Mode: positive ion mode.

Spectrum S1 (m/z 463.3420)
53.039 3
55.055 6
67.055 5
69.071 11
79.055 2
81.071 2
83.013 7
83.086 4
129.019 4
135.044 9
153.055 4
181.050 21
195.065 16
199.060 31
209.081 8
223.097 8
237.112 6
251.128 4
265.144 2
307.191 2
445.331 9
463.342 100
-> Ion formula C28H47O5+; adduct and structure open. CE 27.5.
Fragment ions: m/z 463.342 C28H47O5+ (precursor) | m/z 445.331 C28H45O4+ | m/z 307.191 C18H27O4+ | m/z 265.144 C15H21O4+ | m/z 251.128 C14H19O4+ | m/z 237.112 C13H17O4+ | m/z 223.097 C12H15O4+ | m/z 209.081 C11H13O4+ | m/z 199.060 C9H11O5+ | m/z 195.065 C10H11O4+ | m/z 181.050 C9H9O4+ | m/z 153.055 C8H9O3+ | m/z 135.044 C8H7O2+ | m/z 129.019 C5H5O4+ | m/z 83.086 C6H11+ | m/z 83.013 C4H3O2+ | m/z 81.071 C6H9+ | m/z 79.055 C6H7+ | m/z 69.071 C5H9+ | m/z 67.055 C5H7+ | m/z 55.055 C4H7+ | m/z 53.039 C4H5+

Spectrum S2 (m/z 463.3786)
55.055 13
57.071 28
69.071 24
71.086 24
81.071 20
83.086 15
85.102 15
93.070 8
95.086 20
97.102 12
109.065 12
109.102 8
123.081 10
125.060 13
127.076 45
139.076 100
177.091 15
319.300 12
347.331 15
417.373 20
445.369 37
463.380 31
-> Ion formula C29H51O4+; adduct and structure open. CE 27.5.
Fragment ions: m/z 463.380 C29H51O4+ (precursor) | m/z 445.369 C29H49O3+ | m/z 417.373 C28H49O2+ | m/z 319.300 C22H39O+ | m/z 177.091 C11H13O2+ | m/z 139.076 C8H11O2+ | m/z 127.076 C7H11O2+ | m/z 125.060 C7H9O2+ | m/z 123.081 C8H11O+ | m/z 109.102 C8H13+ | m/z 109.065 C7H9O+ | m/z 97.102 C7H13+ | m/z 95.086 C7H11+ | m/z 93.070 C7H9+ | m/z 85.102 C6H13+ | m/z 83.086 C6H11+ | m/z 81.071 C6H9+ | m/z 71.086 C5H11+ | m/z 69.071 C5H9+ | m/z 57.071 C4H9+ | m/z 55.055 C4H7+

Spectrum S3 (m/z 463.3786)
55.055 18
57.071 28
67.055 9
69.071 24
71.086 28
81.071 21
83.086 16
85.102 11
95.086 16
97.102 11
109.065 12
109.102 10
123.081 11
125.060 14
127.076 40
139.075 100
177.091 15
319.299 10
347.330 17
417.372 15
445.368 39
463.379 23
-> Ion formula C29H51O4+; adduct and structure open. CE 27.5.
Fragment ions: m/z 463.379 C29H51O4+ (precursor) | m/z 445.368 C29H49O3+ | m/z 177.091 C11H13O2+ | m/z 139.075 C8H11O2+ | m/z 127.076 C7H11O2+ | m/z 125.060 C7H9O2+ | m/z 123.081 C8H11O+ | m/z 109.102 C8H13+ | m/z 109.065 C7H9O+ | m/z 97.102 C7H13+ | m/z 95.086 C7H11+ | m/z 85.102 C6H13+ | m/z 83.086 C6H11+ | m/z 81.071 C6H9+ | m/z 71.086 C5H11+ | m/z 69.071 C5H9+ | m/z 67.055 C5H7+ | m/z 57.071 C4H9+ | m/z 55.055 C4H7+

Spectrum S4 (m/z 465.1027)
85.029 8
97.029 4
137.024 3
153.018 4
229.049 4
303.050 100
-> [M+H]+ of Hyperoside (C21H20O12); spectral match. O=c1c(OC2OC(CO)C(O)C(O)C2O)c(-c2ccc(O)c(O)c2)oc2cc(O)cc(O)c12 Alternative with the same formula: Isoquercitroside (O=c1c(OC2OC(C(O)CO)C(O)C2O)c(-c2ccc(O)c(O)c2)oc2cc(O)cc(O)c12). (Phenylpropanoids and polyketides / Flavonoids). CE 27.5.
Fragment ions: m/z 303.050 C15H11O7+ | m/z 229.049 C13H9O4+ | m/z 153.018 C7H5O4+ | m/z 137.024 C7H5O3+ | m/z 97.029 C5H5O2+ | m/z 85.029 C4H5O2+

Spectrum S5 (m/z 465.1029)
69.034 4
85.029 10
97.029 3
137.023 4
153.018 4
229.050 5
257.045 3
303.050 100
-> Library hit: Hyperoside; C21H20O12; [M+H]+; O=c1c(OC2OC(CO)C(O)C(O)C2O)c(-c2ccc(O)c(O)c2)oc2cc(O)cc(O)c12. The isomer Isoquercitroside (O=c1c(OC2OC(C(O)CO)C(O)C2O)c(-c2ccc(O)c(O)c2)oc2cc(O)cc(O)c12) fits about as well. Belongs to Phenylpropanoids and polyketides / Flavonoids. CE 27.5.
Fragment ions: m/z 303.050 C15H11O7+ | m/z 257.045 C14H9O5+ | m/z 229.050 C13H9O4+ | m/z 153.018 C7H5O4+ | m/z 137.023 C7H5O3+ | m/z 97.029 C5H5O2+ | m/z 85.029 C4H5O2+ | m/z 69.034 C4H5O+

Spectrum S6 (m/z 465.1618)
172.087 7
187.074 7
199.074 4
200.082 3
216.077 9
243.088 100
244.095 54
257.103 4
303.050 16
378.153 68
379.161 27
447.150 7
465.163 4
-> Ion C20H25N4O9+, likely [M+H]+ of C20H24N4O9; structure open. Class: Pteridines and derivatives. CE 27.5.
Fragment ions: m/z 465.163 C20H25N4O9+ (precursor) | m/z 303.050 C13H9N3O6+• | m/z 216.077 C11H10N3O2+ | m/z 172.087 C10H10N3+

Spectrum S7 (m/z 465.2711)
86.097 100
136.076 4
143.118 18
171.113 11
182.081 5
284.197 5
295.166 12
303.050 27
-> Ion C23H37N4O6+, likely [M+H]+ of C23H36N4O6; structure open. Class: Polypeptides. CE 27.5.
Fragment ions: m/z 295.166 C15H23N2O4+ | m/z 182.081 C9H12NO3+ | m/z 171.113 C8H15N2O2+ | m/z 143.118 C7H15N2O+ | m/z 136.076 C8H10NO+ | m/z 86.097 C5H12N+

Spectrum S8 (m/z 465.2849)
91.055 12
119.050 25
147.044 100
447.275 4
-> Ion formula C26H41O7+; adduct and structure open. CE 27.5.
Fragment ions: m/z 147.044 C9H7O2+ | m/z 119.050 C8H7O+ | m/z 91.055 C7H7+

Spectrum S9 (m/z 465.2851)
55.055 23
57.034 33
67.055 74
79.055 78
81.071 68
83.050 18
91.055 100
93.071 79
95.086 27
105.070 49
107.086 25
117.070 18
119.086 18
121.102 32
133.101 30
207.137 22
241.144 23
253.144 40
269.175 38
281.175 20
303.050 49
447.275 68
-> Best ion formula, uncertain: C26H41O7+. CE 27.5.
Fragment ions: m/z 447.275 C26H39O6+ | m/z 281.175 C16H25O4+ | m/z 269.175 C15H25O4+ | m/z 253.144 C14H21O4+ | m/z 241.144 C13H21O4+ | m/z 133.101 C10H13+ | m/z 121.102 C9H13+ | m/z 119.086 C9H11+ | m/z 117.070 C9H9+ | m/z 107.086 C8H11+ | m/z 105.070 C8H9+ | m/z 95.086 C7H11+ | m/z 93.071 C7H9+ | m/z 91.055 C7H7+ | m/z 83.050 C5H7O+ | m/z 81.071 C6H9+ | m/z 79.055 C6H7+ | m/z 67.055 C5H7+ | m/z 57.034 C3H5O+ | m/z 55.055 C4H7+

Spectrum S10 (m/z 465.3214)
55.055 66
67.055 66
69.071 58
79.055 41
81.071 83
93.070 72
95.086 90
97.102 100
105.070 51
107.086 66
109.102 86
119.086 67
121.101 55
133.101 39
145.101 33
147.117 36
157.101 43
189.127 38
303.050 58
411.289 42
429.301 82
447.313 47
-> Ion formula C27H45O6+; adduct and structure open. CE 27.5.
Fragment ions: m/z 447.313 C27H43O5+ | m/z 429.301 C27H41O4+ | m/z 189.127 C13H17O+ | m/z 157.101 C12H13+ | m/z 147.117 C11H15+ | m/z 145.101 C11H13+ | m/z 133.101 C10H13+ | m/z 121.101 C9H13+ | m/z 119.086 C9H11+ | m/z 109.102 C8H13+ | m/z 107.086 C8H11+ | m/z 105.070 C8H9+ | m/z 97.102 C7H13+ | m/z 95.086 C7H11+ | m/z 93.070 C7H9+ | m/z 81.071 C6H9+ | m/z 79.055 C6H7+ | m/z 69.071 C5H9+ | m/z 67.055 C5H7+ | m/z 55.055 C4H7+

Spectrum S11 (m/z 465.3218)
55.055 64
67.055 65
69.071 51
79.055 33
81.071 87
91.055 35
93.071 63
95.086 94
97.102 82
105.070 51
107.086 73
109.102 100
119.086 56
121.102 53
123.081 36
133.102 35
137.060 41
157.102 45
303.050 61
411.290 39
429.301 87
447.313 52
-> Ion formula C27H45O6+; adduct and structure open. CE 27.5.
Fragment ions: m/z 447.313 C27H43O5+ | m/z 429.301 C27H41O4+ | m/z 411.290 C27H39O3+ | m/z 157.102 C12H13+ | m/z 137.060 C8H9O2+ | m/z 133.102 C10H13+ | m/z 123.081 C8H11O+ | m/z 121.102 C9H13+ | m/z 119.086 C9H11+ | m/z 109.102 C8H13+ | m/z 107.086 C8H11+ | m/z 105.070 C8H9+ | m/z 97.102 C7H13+ | m/z 95.086 C7H11+ | m/z 93.071 C7H9+ | m/z 91.055 C7H7+ | m/z 81.071 C6H9+ | m/z 79.055 C6H7+ | m/z 69.071 C5H9+ | m/z 67.055 C5H7+ | m/z 55.055 C4H7+

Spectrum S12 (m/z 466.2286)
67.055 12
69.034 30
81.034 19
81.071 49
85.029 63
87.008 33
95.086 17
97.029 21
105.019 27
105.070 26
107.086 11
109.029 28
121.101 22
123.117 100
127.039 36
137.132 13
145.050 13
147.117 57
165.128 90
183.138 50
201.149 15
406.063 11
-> Ion C20H36NO11+, likely [M+NH4]+ of C20H32O11; structure open. CE 27.5.
Fragment ions: m/z 201.149 C11H21O3+ | m/z 183.138 C11H19O2+ | m/z 165.128 C11H17O+ | m/z 147.117 C11H15+ | m/z 145.050 C6H9O4+ | m/z 137.132 C10H17+ | m/z 127.039 C6H7O3+ | m/z 123.117 C9H15+ | m/z 121.101 C9H13+ | m/z 109.029 C6H5O2+ | m/z 107.086 C8H11+ | m/z 105.070 C8H9+ | m/z 105.019 C3H5O4+ | m/z 97.029 C5H5O2+ | m/z 95.086 C7H11+ | m/z 87.008 C3H3O3+ | m/z 85.029 C4H5O2+ | m/z 81.071 C6H9+ | m/z 81.034 C5H5O+ | m/z 69.034 C4H5O+ | m/z 67.055 C5H7+

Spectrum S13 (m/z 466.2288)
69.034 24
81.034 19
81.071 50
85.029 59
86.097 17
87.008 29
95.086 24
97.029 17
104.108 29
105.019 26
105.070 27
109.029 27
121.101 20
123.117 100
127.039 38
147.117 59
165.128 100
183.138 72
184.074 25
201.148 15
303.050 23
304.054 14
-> Ion formula C20H36NO11+; adduct and structure open. CE 27.5.
Fragment ions: m/z 184.074 C9H12O4+• | m/z 183.138 C11H19O2+ | m/z 165.128 C11H17O+ | m/z 147.117 C11H15+ | m/z 127.039 C6H7O3+ | m/z 123.117 C9H15+ | m/z 121.101 C9H13+ | m/z 109.029 C6H5O2+ | m/z 105.070 C8H9+ | m/z 105.019 C3H5O4+ | m/z 97.029 C5H5O2+ | m/z 95.086 C7H11+ | m/z 87.008 C3H3O3+ | m/z 85.029 C4H5O2+ | m/z 81.071 C6H9+ | m/z 81.034 C5H5O+ | m/z 69.034 C4H5O+

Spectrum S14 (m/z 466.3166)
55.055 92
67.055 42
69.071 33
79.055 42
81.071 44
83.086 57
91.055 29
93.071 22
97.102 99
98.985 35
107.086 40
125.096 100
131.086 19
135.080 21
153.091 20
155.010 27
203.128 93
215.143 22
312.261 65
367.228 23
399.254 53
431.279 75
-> Ion C26H44NO6+, likely [M+NH4]+ of C26H40O6; structure open. CE 27.5.
Fragment ions: m/z 399.254 C25H35O4+ | m/z 367.228 C24H31O3+ | m/z 215.143 C15H19O+ | m/z 203.128 C10H19O4+ | m/z 153.091 C9H13O2+ | m/z 135.080 C9H11O+ | m/z 131.086 C10H11+ | m/z 125.096 C8H13O+ | m/z 107.086 C8H11+ | m/z 97.102 C7H13+ | m/z 93.071 C7H9+ | m/z 91.055 C7H7+ | m/z 83.086 C6H11+ | m/z 81.071 C6H9+ | m/z 79.055 C6H7+ | m/z 69.071 C5H9+ | m/z 67.055 C5H7+ | m/z 55.055 C4H7+

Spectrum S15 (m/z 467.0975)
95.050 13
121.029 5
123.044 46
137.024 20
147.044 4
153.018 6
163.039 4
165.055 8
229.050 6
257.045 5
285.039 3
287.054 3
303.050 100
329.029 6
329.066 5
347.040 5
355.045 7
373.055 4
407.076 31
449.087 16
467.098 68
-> Ion C24H19O10+, likely [M+H]+ of C24H18O10; structure open. Class: Diarylheptanoids. CE 27.5.
Candidates for C24H18O10 [M+H]+, with the chance of each: O=C(O)CC(c1ccccc1O)c1c(O)cc(O)c2c(=O)c(O)c(-c3ccc(O)c(O)c3)oc12 (in silico) 0.11 | none of these 0.89
Fragment ions: m/z 467.098 C24H19O10+ (precursor) | m/z 449.087 C24H17O9+ | m/z 407.076 C22H15O8+ | m/z 355.045 C18H11O8+ | m/z 347.040 C16H11O9+ | m/z 329.066 C17H13O7+ | m/z 303.050 C15H11O7+ | m/z 257.045 C14H9O5+ | m/z 229.050 C13H9O4+ | m/z 165.055 C9H9O3+ | m/z 153.018 C7H5O4+ | m/z 147.044 C9H7O2+ | m/z 137.024 C7H5O3+ | m/z 123.044 C7H7O2+ | m/z 121.029 C7H5O2+ | m/z 95.050 C6H7O+

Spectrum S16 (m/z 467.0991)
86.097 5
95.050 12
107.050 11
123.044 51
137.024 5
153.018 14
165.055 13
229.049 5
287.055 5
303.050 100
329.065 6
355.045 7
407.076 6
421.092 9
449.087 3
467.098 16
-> Ion C24H19O10+, likely [M+H]+ of C24H18O10; structure open. Class: Diarylheptanoids. CE 27.5.
Candidates for C24H18O10 [M+H]+, with the chance of each: O=C(O)CC(c1ccccc1O)c1c(O)cc(O)c2c(=O)c(O)c(-c3ccc(O)c(O)c3)oc12 (in silico) 0.11 | none of these 0.89
Fragment ions: m/z 467.098 C24H19O10+ (precursor) | m/z 303.050 C15H11O7+ | m/z 287.055 C15H11O6+ | m/z 229.049 C13H9O4+ | m/z 165.055 C9H9O3+ | m/z 153.018 C7H5O4+ | m/z 137.024 C7H5O3+ | m/z 123.044 C7H7O2+ | m/z 107.050 C7H7O+ | m/z 95.050 C6H7O+

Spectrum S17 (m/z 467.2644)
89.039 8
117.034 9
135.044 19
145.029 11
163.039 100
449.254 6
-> Ion C25H39O8+, likely [M+H]+ of C25H38O8; structure open. CE 27.5.
Candidates for C25H38O8 [M+H]+, with the chance of each: O=C(C=Cc1ccc(O)c(O)c1)OCCCCCCCCCCCCC(=O)OCC(O)CO (in silico) 0.19 | none of these 0.81
Fragment ions: m/z 449.254 C25H37O7+ | m/z 163.039 C9H7O3+ | m/z 145.029 C9H5O2+ | m/z 135.044 C8H7O2+ | m/z 117.034 C8H5O+ | m/z 89.039 C7H5+

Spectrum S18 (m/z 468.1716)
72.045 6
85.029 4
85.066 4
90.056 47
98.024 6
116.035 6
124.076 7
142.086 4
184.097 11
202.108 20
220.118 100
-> Formula only (level 4): ion C18H30NO13+; adduct uncertain. CE 27.5.
Fragment ions: m/z 220.118 C9H18NO5+ | m/z 202.108 C9H16NO4+ | m/z 184.097 C9H14NO3+

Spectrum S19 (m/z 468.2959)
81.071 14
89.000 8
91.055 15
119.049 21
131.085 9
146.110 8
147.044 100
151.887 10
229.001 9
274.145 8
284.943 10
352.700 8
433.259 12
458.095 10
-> Ion C25H42NO7+, likely [M+NH4]+ of C25H38O7; structure open. CE 27.5.
Candidates for C25H38O7 [M+NH4]+, with the chance of each: O=C(C=Cc1ccc(O)cc1)OCCCCCCCCCCCCC(=O)OCC(O)CO (in silico) 0.15 | none of these 0.85
Fragment ions: m/z 433.259 C25H37O6+ | m/z 147.044 C9H7O2+ | m/z 131.085 C10H11+ | m/z 119.049 C8H7O+ | m/z 91.055 C7H7+ | m/z 81.071 C6H9+

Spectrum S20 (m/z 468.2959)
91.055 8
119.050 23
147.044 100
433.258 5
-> Ion C25H42NO7+, likely [M+NH4]+ of C25H38O7; structure open. CE 27.5.
Candidates for C25H38O7 [M+NH4]+, with the chance of each: O=C(C=Cc1ccc(O)cc1)OCCCCCCCCCCCCC(=O)OCC(O)CO (in silico) 0.15 | none of these 0.85
Fragment ions: m/z 147.044 C9H7O2+ | m/z 119.050 C8H7O+ | m/z 91.055 C7H7+

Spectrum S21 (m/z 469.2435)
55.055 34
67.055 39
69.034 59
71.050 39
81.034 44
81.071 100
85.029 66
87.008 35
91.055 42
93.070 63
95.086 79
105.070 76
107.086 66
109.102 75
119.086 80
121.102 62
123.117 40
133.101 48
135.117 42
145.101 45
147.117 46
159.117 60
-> Ion C24H37O9+, likely [M+H]+ of C24H36O9; structure open. CE 27.5.
Fragment ions: m/z 159.117 C12H15+ | m/z 147.117 C11H15+ | m/z 145.101 C11H13+ | m/z 135.117 C10H15+ | m/z 133.101 C10H13+ | m/z 123.117 C9H15+ | m/z 121.102 C9H13+ | m/z 119.086 C9H11+ | m/z 109.102 C8H13+ | m/z 107.086 C8H11+ | m/z 105.070 C8H9+ | m/z 95.086 C7H11+ | m/z 93.070 C7H9+ | m/z 91.055 C7H7+ | m/z 87.008 C3H3O3+ | m/z 85.029 C4H5O2+ | m/z 81.071 C6H9+ | m/z 81.034 C5H5O+ | m/z 71.050 C4H7O+ | m/z 69.034 C4H5O+ | m/z 67.055 C5H7+ | m/z 55.055 C4H7+

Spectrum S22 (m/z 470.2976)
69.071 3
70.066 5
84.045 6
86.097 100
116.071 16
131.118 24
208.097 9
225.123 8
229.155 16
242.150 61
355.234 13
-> Ion C22H40N5O6+, likely [M+H]+ of C22H39N5O6; structure open. CE 27.5.
Fragment ions: m/z 355.234 C17H31N4O4+ | m/z 242.150 C11H20N3O3+ | m/z 229.155 C11H21N2O3+ | m/z 225.123 C11H17N2O3+ | m/z 208.097 C11H14NO3+ | m/z 131.118 C6H15N2O+ | m/z 116.071 C5H10NO2+ | m/z 86.097 C5H12N+ | m/z 84.045 C4H6NO+ | m/z 70.066 C4H8N+

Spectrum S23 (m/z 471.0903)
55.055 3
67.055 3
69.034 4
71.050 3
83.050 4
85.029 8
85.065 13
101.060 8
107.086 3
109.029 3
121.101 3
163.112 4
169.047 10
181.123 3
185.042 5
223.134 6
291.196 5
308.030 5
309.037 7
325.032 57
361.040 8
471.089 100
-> quercitrin, CC1OC(Oc2c(-c3ccc(O)c(O)c3)oc3cc(O)cc(O)c3c2=O)C(O)C(O)C1O or a close isomer (C21H20O11, [M+Na]+). CE 27.5.
Candidates for C21H20O11 [M+Na]+, with the chance of each: quercitrin, CC1OC(Oc2c(-c3ccc(O)c(O)c3)oc3cc(O)cc(O)c3c2=O)C(O)C(O)C1O 0.17 | none of these 0.83
Fragment ions: m/z 471.089 C21H20NaO11+ (precursor) | m/z 325.032 C15H10NaO7+ | m/z 309.037 C15H10NaO6+ | m/z 185.042 C6H10NaO5+ | m/z 169.047 C6H10NaO4+ | m/z 163.112 C11H15O+ | m/z 121.101 C9H13+ | m/z 109.029 C6H5O2+ | m/z 107.086 C8H11+ | m/z 101.060 C5H9O2+ | m/z 85.065 C5H9O+ | m/z 85.029 C4H5O2+ | m/z 83.050 C5H7O+ | m/z 71.050 C4H7O+ | m/z 69.034 C4H5O+ | m/z 67.055 C5H7+ | m/z 55.055 C4H7+

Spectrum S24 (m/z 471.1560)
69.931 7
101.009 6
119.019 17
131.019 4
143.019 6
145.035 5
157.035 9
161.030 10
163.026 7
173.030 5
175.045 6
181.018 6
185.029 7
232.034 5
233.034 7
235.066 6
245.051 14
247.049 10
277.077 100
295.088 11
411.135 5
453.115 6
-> No confident match or formula. CE 27.5.

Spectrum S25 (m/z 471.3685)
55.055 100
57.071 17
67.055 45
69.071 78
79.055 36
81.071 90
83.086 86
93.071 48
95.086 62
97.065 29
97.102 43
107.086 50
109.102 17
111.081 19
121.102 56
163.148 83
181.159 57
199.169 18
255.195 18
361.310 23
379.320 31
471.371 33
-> Ion formula C27H51O6+; adduct and structure open. CE 27.5.
Fragment ions: m/z 471.371 C27H51O6+ (precursor) | m/z 361.310 C24H41O2+ | m/z 199.169 C12H23O2+ | m/z 181.159 C12H21O+ | m/z 163.148 C12H19+ | m/z 121.102 C9H13+ | m/z 111.081 C7H11O+ | m/z 109.102 C8H13+ | m/z 107.086 C8H11+ | m/z 97.102 C7H13+ | m/z 97.065 C6H9O+ | m/z 95.086 C7H11+ | m/z 93.071 C7H9+ | m/z 83.086 C6H11+ | m/z 81.071 C6H9+ | m/z 79.055 C6H7+ | m/z 69.071 C5H9+ | m/z 67.055 C5H7+ | m/z 57.071 C4H9+ | m/z 55.055 C4H7+

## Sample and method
Species named by the depositors: Nephrolepis auriculata
Instrument: Q Exactive
Dataset: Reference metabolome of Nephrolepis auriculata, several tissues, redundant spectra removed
